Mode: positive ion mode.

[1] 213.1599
≤ 15 % at m/z 136.058, 51.022 [C4H3+], 54.032.
15–50 % at m/z 56.058, 58.027 [C2H4NO+], 54.021.
> 50 % at m/z 55.054 [C4H7+], 57.058, 56.049 [C3H6N+].
ID: Ion formula C11H21N2O2+; adduct and structure open. Likely class: Carboxylic acids and derivatives. Estimated probability 0.99. Retention time: 1.3 min.

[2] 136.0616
≤ 15 % at m/z 51.012, 55.934, 54.031, 56.935, 70.939, 67.032, 92.028.
15–50 % at m/z 53.013 [C2HN2+ (loss of C3H5N3)], 55.028 [C2H3N2+ (loss of C3H3N3)], 66.023, 67.935.
> 50 % at m/z 65.013 [C3HN2+ (loss of C2H5N3)].
ID: Ion formula C5H6N5+; adduct and structure open. Estimated probability 1.00. Retention time: 0.5 min.

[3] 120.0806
≤ 15 % at m/z 60.990, 61.998, 63.002, 77.018, 65.018, 75.004, 64.007.
15–50 % at m/z 55.917.
> 50 % at m/z 51.009, 50.002 [C3N+ (loss of C5H10)].
ID: Ion formula C8H10N+; adduct and structure open. Estimated probability 0.99. Retention time: 1.4 min.

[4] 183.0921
≤ 15 % at m/z 66.047, 153.058.
15–50 % at m/z 140.049 [C10H6N+ (loss of C2H5N)], 75.021, 128.056, 139.053 [C11H7+ (loss of CH4N2)], 76.029, 127.055 [C10H7+ (loss of C2H4N2)], 50.015, 77.037 [C6H5+], 65.038 [C5H5+], 102.040, 113.037 [C9H5+ (loss of C3H6N2)], 115.051, 52.030, 126.046, 164.048, 88.015, 141.053.
> 50 % at m/z 51.022 [C4H3+], 89.039 [C7H5+ (loss of C5H6N2)], 63.022 [C5H3+].
ID: Ion C12H11N2+, likely [M+H]+ of C12H10N2; structure open. Estimated probability 0.95. Retention time: 1.7 min.
Structure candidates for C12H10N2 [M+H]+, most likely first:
  5,10-dihydrophenazine, c1ccc2c(c1)Nc1ccccc1N2 0.07
  9H-carbazol-3-amine, Nc1ccc2[nH]c3ccccc3c2c1 0.05
  none of these 0.88

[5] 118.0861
≤ 15 % at m/z 51.023 [C4H3+ (loss of CH9NO2)], 55.933, 72.936.
15–50 % at m/z 56.051 [C3H6N+ (loss of C2H6O2)].
> 50 % at m/z 58.065 [C3H8N+ (loss of C2H4O2)].
ID: Ion formula C5H12NO2+; adduct and structure open. Estimated probability 0.98. Retention time: 0.6 min.

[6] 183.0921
15–50 % at m/z 140.053, 65.039 [C5H5+], 51.023 [C4H3+], 126.046, 138.051, 78.044, 75.023, 154.068, 102.045, 90.038, 101.040 [C8H5+ (loss of C4H6N2)], 63.022 [C5H3+], 62.013, 128.053, 53.036, 103.043, 141.053.
> 50 % at m/z 77.039 [C6H5+], 127.054 [C10H7+ (loss of C2H4N2)], 139.053 [C11H7+ (loss of CH4N2)], 89.038 [C7H5+ (loss of C5H6N2)], 113.036.
ID: Ion C12H11N2+, likely [M+H]+ of C12H10N2; structure open. Estimated probability 0.96. Retention time: 1.7 min.
Structure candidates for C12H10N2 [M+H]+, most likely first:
  5,10-dihydrophenazine, c1ccc2c(c1)Nc1ccccc1N2 0.22
  none of these 0.78

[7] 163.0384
≤ 15 % at m/z 64.028, 52.027, 50.015, 77.037, 78.040, 51.067.
15–50 % at m/z 51.024 [C4H3+].
> 50 % at m/z 63.022 [C5H3+].
ID: Ion formula probably C9H7O3+. Estimated probability 0.83. Retention time: 1.0 min.

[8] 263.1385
≤ 15 % at m/z 217.074, 80.038, 66.040, 81.034 [C5H5O+], 159.068, 108.081 [C7H10N+], 93.057, 108.064 [C3H10NO3+], 96.032, 57.054, 55.017 [C3H3O+], 99.914, 58.027 [C2H4NO+].
15–50 % at m/z 65.038 [C5H5+], 91.053 [C7H7+], 55.053 [C4H7+], 107.049 [C7H7O+], 79.060, 105.070 [C8H9+], 72.079 [C4H10N+], 51.021 [C4H3+].
> 50 % at m/z 77.038 [C6H5+].
ID: Ion C14H19N2O3+, likely [M+H]+ of C14H18N2O3; structure open. Estimated probability 0.94. Retention time: 1.0 min.

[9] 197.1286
≤ 15 % at m/z 57.018, 57.055, 103.052, 71.068, 167.059, 69.057, 102.036, 60.984, 55.053, 127.053, 78.983, 53.037, 56.053.
15–50 % at m/z 77.039 [C6H5+], 68.050 [C4H6N+].
> 50 % at m/z 70.065 [C4H8N+].
ID: Ion formula C10H17N2O2+; adduct and structure open. Estimated probability 0.99. Retention time: 1.0 min.

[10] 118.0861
≤ 15 % at m/z 55.934, 56.950.
15–50 % at m/z 62.931, 56.050 [C3H6N+ (loss of C2H6O2)].
> 50 % at m/z 58.064 [C3H8N+ (loss of C2H4O2)].
ID: Ion formula C5H12NO2+; adduct and structure open. Estimated probability 1.00. Retention time: 0.1 min.

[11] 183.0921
15–50 % at m/z 113.039 [C9H5+ (loss of C3H6N2)], 102.044, 139.055 [C11H7+ (loss of CH4N2)], 154.064 [C11H8N+ (loss of CH3N)], 126.046, 87.022, 115.055 [C9H7+ (loss of C3H4N2)], 78.040, 128.049 [C9H6N+ (loss of C3H5N)], 127.051, 164.048, 130.061, 52.030, 140.052, 98.015, 88.029, 53.037 [C4H5+].
> 50 % at m/z 77.037 [C6H5+], 51.023 [C4H3+], 63.022 [C5H3+], 89.039 [C7H5+ (loss of C5H6N2)], 65.039 [C5H5+].
ID: Ion C12H11N2+, likely [M+H]+ of C12H10N2; structure open. Estimated probability 0.97. Retention time: 1.7 min.
Structure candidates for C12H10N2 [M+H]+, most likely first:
  5,10-dihydrophenazine, c1ccc2c(c1)Nc1ccccc1N2 0.07
  9H-carbazol-3-amine, Nc1ccc2[nH]c3ccccc3c2c1 0.05
  none of these 0.88

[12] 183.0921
≤ 15 % at m/z 62.014, 87.021, 164.047, 154.063, 101.036, 155.068, 113.038 [C9H5+ (loss of C3H6N2)], 80.046, 116.058, 76.031.
15–50 % at m/z 89.038 [C7H5+ (loss of C5H6N2)], 65.038 [C5H5+], 51.022 [C4H3+], 140.051 [C10H6N+ (loss of C2H5N)], 114.038, 127.053 [C10H7+ (loss of C2H4N2)], 53.039 [C4H5+], 78.045, 52.029, 93.055.
> 50 % at m/z 63.023 [C5H3+], 77.038 [C6H5+].
ID: Ion C12H11N2+, likely [M+H]+ of C12H10N2; structure open. Estimated probability 0.97. Retention time: 1.7 min.
Structure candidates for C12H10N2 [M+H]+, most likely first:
  5,10-dihydrophenazine, c1ccc2c(c1)Nc1ccccc1N2 0.07
  9H-carbazol-3-amine, Nc1ccc2[nH]c3ccccc3c2c1 0.05
  none of these 0.88

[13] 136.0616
≤ 15 % at m/z 77.011, 81.936, 91.923, 52.017 [C3H2N+ (loss of C2H4N4)], 65.039, 56.963.
15–50 % at m/z 55.028 [C2H3N2+ (loss of C3H3N3)], 51.009, 66.020, 55.934, 50.003 [C3N+ (loss of C2H6N4)], 67.028 [C3H3N2+ (loss of C2H3N3)].
> 50 % at m/z 65.014 [C3HN2+ (loss of C2H5N3)], 53.013 [C2HN2+ (loss of C3H5N3)].
ID: Ion formula C5H6N5+; adduct and structure open. Estimated probability 1.00. Retention time: 0.3 min.

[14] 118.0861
≤ 15 % at m/z 63.023, 60.985.
15–50 % at m/z 51.024 [C4H3+ (loss of CH9NO2)], 66.019.
> 50 % at m/z 58.065 [C3H8N+ (loss of C2H4O2)].
ID: Ion formula C5H12NO2+; adduct and structure open. Estimated probability 0.99. Retention time: 0.5 min.

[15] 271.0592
≤ 15 % at m/z 89.036, 91.017, 152.060, 103.015, 74.994, 228.078, 153.019 [C7H5O4+], 93.055.
15–50 % at m/z 115.055 [C9H7+], 107.050 [C7H7O+], 79.018 [C5H3O+], 91.054 [C7H7+], 72.998, 63.022 [C5H3+], 127.058, 92.055, 77.037 [C6H5+], 51.025, 106.040.
> 50 % at m/z 65.039 [C5H5+], 68.997 [C3HO2+], 139.053 [C11H7+].
ID: Ion formula C15H11O5+; adduct and structure open. Estimated probability 1.00. Retention time: 1.6 min.

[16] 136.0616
≤ 15 % at m/z 55.934, 51.010, 77.014 [C4HN2+ (loss of CH5N3)].
15–50 % at m/z 55.028 [C2H3N2+ (loss of C3H3N3)], 53.012 [C2HN2+ (loss of C3H5N3)], 67.028 [C3H3N2+ (loss of C2H3N3)].
> 50 % at m/z 65.013 [C3HN2+ (loss of C2H5N3)].
ID: Ion formula C5H6N5+; adduct and structure open. Estimated probability 1.00. Retention time: 0.5 min.

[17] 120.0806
≤ 15 % at m/z 73.996, 72.988, 75.001, 61.998, 91.030, 52.005, 60.990.
15–50 % at m/z 63.006.
> 50 % at m/z 51.009, 50.001 [C3N+ (loss of C5H10)].
ID: Ion formula C8H10N+; adduct and structure open. Estimated probability 0.99. Retention time: 1.3 min.

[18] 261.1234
≤ 15 % at m/z 78.042, 92.056, 53.037 [C4H5+], 117.058, 54.034 [C3H4N+], 55.017 [C3H3O+], 71.068, 51.021 [C4H3+], 108.054, 95.050 [C6H7O+], 80.059, 81.031, 99.044, 180.076, 68.048, 137.069, 142.061.
15–50 % at m/z 107.047 [C7H7O+], 91.054 [C7H7+], 65.038 [C5H5+].
> 50 % at m/z 70.066 [C4H8N+], 77.038 [C6H5+].
ID: cyclo(tyrosyl-prolyl), O=C1NC(Cc2ccc(O)cc2)C(=O)N2CCCC12 or a close isomer (C14H16N2O3, [M+H]+). Likely class: Carboxylic acids and derivatives. Estimated probability 0.91. Retention time: 1.0 min.
Structure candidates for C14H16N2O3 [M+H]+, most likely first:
  cyclo(tyrosyl-prolyl), O=C1NC(Cc2ccc(O)cc2)C(=O)N2CCCC12 0.91
  none of these 0.09

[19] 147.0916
≤ 15 % at m/z 131.056, 52.031, 91.053 [C7H7+ (loss of C2H4N2)], 50.013, 65.037 [C5H5+ (loss of C4H6N2)], 117.054, 89.038 [C7H5+ (loss of C2H6N2)], 78.034 [C5H4N+ (loss of C4H7N)], 105.055, 64.025, 63.016, 92.049.
15–50 % at m/z 104.049 [C7H6N+ (loss of C2H5N)].
> 50 % at m/z 51.023 [C4H3+ (loss of C5H8N2)], 77.038 [C6H5+ (loss of C3H6N2)].
ID: Ion formula C9H11N2+; adduct and structure open. Estimated probability 1.00. Retention time: 0.9 min.

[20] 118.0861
≤ 15 % at m/z 59.067, 65.038 [C5H5+ (loss of 2 H2O + NH3)].
15–50 % at m/z 55.935, 62.985.
> 50 % at m/z 58.065 [C3H8N+ (loss of C2H4O2)].
ID: Ion formula C5H12NO2+; adduct and structure open. Estimated probability 0.98. Retention time: 0.2 min.

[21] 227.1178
≤ 15 % at m/z 77.036, 142.065 [C10H8N+ (loss of C4H7NO)], 166.060, 114.049, 129.069 [C10H9+ (loss of C4H6N2O)], 117.055, 127.058, 89.035, 130.057, 113.038 [C9H5+], 169.073, 183.026, 167.055, 179.058.
15–50 % at m/z 116.056, 154.065 [C11H8N+ (loss of C3H7NO)], 65.036, 182.086, 141.057, 183.094, 181.078.
> 50 % at m/z 115.054 [C9H7+].
ID: Ion formula C14H15N2O+; adduct and structure open. Estimated probability 0.99. Retention time: 1.0 min.

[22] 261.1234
≤ 15 % at m/z 65.039 [C5H5+], 78.042, 118.061, 109.076 [C6H9N2+], 70.028 [C3H4NO+], 69.058, 81.034 [C5H5O+], 71.068, 57.020, 169.081, 160.078, 98.046, 92.058, 119.049, 68.048, 148.037, 163.048.
15–50 % at m/z 107.049 [C7H7O+], 91.055 [C7H7+], 51.022 [C4H3+].
> 50 % at m/z 70.066 [C4H8N+], 77.039 [C6H5+].
ID: cyclo(tyrosyl-prolyl), O=C1NC(Cc2ccc(O)cc2)C(=O)N2CCCC12 or a close isomer (C14H16N2O3, [M+H]+). Likely class: Carboxylic acids and derivatives. Estimated probability 0.90. Retention time: 1.0 min.
Structure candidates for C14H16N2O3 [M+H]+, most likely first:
  cyclo(tyrosyl-prolyl), O=C1NC(Cc2ccc(O)cc2)C(=O)N2CCCC12 0.90
  none of these 0.10

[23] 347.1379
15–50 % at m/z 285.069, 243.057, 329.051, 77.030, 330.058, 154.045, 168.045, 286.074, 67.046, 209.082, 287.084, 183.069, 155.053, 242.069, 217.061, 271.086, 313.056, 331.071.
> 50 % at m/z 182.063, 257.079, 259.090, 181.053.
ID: Unknown. Retention time: 1.3 min.

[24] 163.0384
≤ 15 % at m/z 77.039 [C6H5+ (loss of C3H2O3)], 67.045, 94.062, 80.047, 66.022, 60.989, 54.031.
15–50 % at m/z 64.031, 50.015, 62.014.
> 50 % at m/z 51.023 [C4H3+], 63.023 [C5H3+].
ID: Ion formula probably C9H7O3+. Estimated probability 0.83. Retention time: 1.0 min.

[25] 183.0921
15–50 % at m/z 140.050 [C10H6N+ (loss of C2H5N)], 63.023 [C5H3+], 87.022, 53.039 [C4H5+], 66.041, 52.031, 179.064, 128.059, 99.022, 154.066 [C11H8N+ (loss of CH3N)], 64.025, 127.053 [C10H7+ (loss of C2H4N2)], 75.022, 115.055 [C9H7+ (loss of C3H4N2)], 101.040.
> 50 % at m/z 51.023 [C4H3+], 113.038 [C9H5+ (loss of C3H6N2)], 77.037 [C6H5+], 89.038 [C7H5+ (loss of C5H6N2)], 52.017 [C3H2N+], 139.054 [C11H7+ (loss of CH4N2)], 65.038 [C5H5+].
ID: Ion C12H11N2+, likely [M+H]+ of C12H10N2; structure open. Estimated probability 0.96. Retention time: 1.7 min.

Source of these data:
Species: Antarctic bacteria
MS platform: Agilent QTOF
Study: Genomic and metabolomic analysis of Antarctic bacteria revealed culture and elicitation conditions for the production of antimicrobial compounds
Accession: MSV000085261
